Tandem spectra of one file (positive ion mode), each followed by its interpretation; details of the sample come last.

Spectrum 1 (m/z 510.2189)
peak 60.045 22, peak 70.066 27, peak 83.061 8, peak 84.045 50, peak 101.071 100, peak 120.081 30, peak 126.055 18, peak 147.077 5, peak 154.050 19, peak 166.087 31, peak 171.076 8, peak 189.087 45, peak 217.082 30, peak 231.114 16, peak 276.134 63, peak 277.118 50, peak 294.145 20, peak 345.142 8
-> Fragments: 276.134 C14H18N3O3+, 101.071 C4H9N2O+. C22H32N5O9+; most likely C22H31N5O9 as [M+H]+. No structure assigned. Elutes at 1.5 min.
Structure candidates for C22H31N5O9 [M+H]+, most likely first: 0.17 NC(=O)CCC(NC(=O)C(CCC(=O)O)NC(=O)C(N)CO)C(=O)NC(Cc1ccccc1)C(=O)O (in silico); 0.83 something else

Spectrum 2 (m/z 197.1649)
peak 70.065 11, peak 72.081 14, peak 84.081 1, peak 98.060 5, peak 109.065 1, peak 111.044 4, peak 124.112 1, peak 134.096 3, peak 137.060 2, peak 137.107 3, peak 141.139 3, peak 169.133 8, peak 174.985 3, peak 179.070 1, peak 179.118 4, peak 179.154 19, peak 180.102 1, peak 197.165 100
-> Peaks explained: 179.154 C11H19N2+, 169.133 C9H17N2O+, 134.096 C9H12N+, 98.060 C5H8NO+, 72.081 C4H10N+, 70.065 C4H8N+. The ion is C11H21N2O+. Elutes at 1.6 min.

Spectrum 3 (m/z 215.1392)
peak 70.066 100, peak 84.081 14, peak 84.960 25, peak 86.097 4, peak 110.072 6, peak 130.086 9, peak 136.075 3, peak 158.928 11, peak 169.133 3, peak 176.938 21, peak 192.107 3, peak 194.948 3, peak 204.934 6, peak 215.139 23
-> C10H19N2O3+; most likely C10H18N2O3 as [M+H]+. No structure assigned. Likely class: Carboxylic acids and derivatives. Elutes at 1.5 min.
Structure candidates for C10H18N2O3 [M+H]+, most likely first: 0.23 H-Pro-Val-OH, CC(C)C(NC(=O)C1CCCN1)C(=O)O; 0.77 something else

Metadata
Sample origin: Homo sapiens
MS platform: Q Exactive
Study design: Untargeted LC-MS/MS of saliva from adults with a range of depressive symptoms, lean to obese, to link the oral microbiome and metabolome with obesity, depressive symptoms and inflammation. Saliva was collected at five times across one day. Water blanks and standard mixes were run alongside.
Time: 10:00 h
Material: saliva
Extract: 80% methanol
Study: SEED - Saliva Dataset
Keywords: saliva, human, SEED
